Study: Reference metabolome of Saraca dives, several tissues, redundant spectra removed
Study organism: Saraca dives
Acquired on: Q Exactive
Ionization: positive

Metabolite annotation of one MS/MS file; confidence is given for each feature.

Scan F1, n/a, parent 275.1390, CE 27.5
[275.139, 89] "precursor"
[142.050, 1000] "C6H8NO3+"
[134.097, 818] "C9H12N+"
[124.040, 61] "C6H6NO2+"
[119.073, 31]
[118.066, 32]
[114.055, 82] "C5H8NO2+"
[106.029, 67] "C6H4NO+"
[97.029, 252] "C5H5O2+"
[96.045, 115] "C5H6NO+"
[95.013, 45] "C5H3O2+"
[69.034, 37]
[68.050, 42] "C4H6N+"
Assignment: Ion C15H19N2O3+, likely [M+H]+ of C15H18N2O3; structure open. Estimated probability 0.86.
Ranked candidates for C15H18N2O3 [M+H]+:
O=C(O)C=CC(=O)NCCN1CCc2ccccc2C1: 9%
COc1ccc(C(=O)NC(c2ccccn2)C(C)C)o1: 3%
CC(C)C(NC(=O)c1ccc(CO)o1)c1ccccn1: 3%
something else: 85%

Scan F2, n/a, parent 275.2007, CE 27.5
[275.201, 1000] "precursor"
[147.117, 250] "C11H15+"
[145.101, 148] "C11H13+"
[133.101, 553] "C10H13+"
[131.086, 212] "C10H11+"
[119.086, 434] "C9H11+"
[107.086, 130] "C8H11+"
[105.070, 877] "C8H9+"
[97.065, 179] "C6H9O+"
[95.086, 148] "C7H11+"
[93.070, 232] "C7H9+"
[91.055, 558] "C7H7+"
[81.071, 396] "C6H9+"
[79.055, 262] "C6H7+"
[69.071, 148] "C5H9+"
[67.055, 213] "C5H7+"
[55.055, 194] "C4H7+"
[55.019, 130] "C3H3O+"
Assignment: Ion formula C18H27O2+; adduct and structure open. Likely class: Fatty Acyls. Estimated probability 1.00.

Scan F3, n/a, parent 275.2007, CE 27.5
[275.201, 1000] "precursor"
[257.190, 145] "C18H25O+"
[173.133, 175] "C13H17+"
[159.117, 164] "C12H15+"
[147.117, 210] "C11H15+"
[145.101, 187] "C11H13+"
[133.101, 418] "C10H13+"
[131.086, 191] "C10H11+"
[121.101, 135] "C9H13+"
[119.086, 350] "C9H11+"
[107.086, 190] "C8H11+"
[105.070, 563] "C8H9+"
[95.086, 166] "C7H11+"
[93.070, 228] "C7H9+"
[91.055, 373] "C7H7+"
[81.071, 276] "C6H9+"
[79.055, 232] "C6H7+"
[67.055, 183] "C5H7+"
Assignment: Ion formula C18H27O2+; adduct and structure open. Likely class: Fatty Acyls. Estimated probability 1.00.

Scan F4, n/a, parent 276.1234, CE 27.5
[276.123, 661] "precursor"
[146.060, 20]
[143.034, 97] "C6H7O4+"
[134.097, 1000] "C9H12N+"
[125.024, 31]
[119.073, 86]
[118.066, 101] "C8H8N+"
[97.029, 653] "C5H5O2+"
[83.014, 33]
[69.034, 117] "C4H5O+"
Assignment: Ion C15H18NO4+, likely [M+H]+ of C15H17NO4; structure open. Estimated probability 0.81.

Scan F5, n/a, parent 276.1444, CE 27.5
[258.133, 36]
[214.108, 1000] "C10H16NO4+"
[196.097, 88] "C10H14NO3+"
[168.102, 129] "C9H14NO2+"
[154.050, 120]
[150.091, 54] "C9H12NO+"
[142.050, 120] "C6H8NO3+"
[141.091, 37]
[126.055, 61] "C6H8NO2+"
[123.081, 37]
[122.097, 64] "C8H12N+"
[114.055, 77] "C5H8NO2+"
[108.045, 63] "C6H6NO+"
[97.029, 67] "C5H5O2+"
[96.045, 402] "C5H6NO+"
[95.086, 162] "C7H11+"
[72.081, 35]
[55.055, 50] "C4H7+"
Assignment: Ion C12H22NO6+, likely [M+H]+ of C12H21NO6; structure open. Estimated probability 0.91.
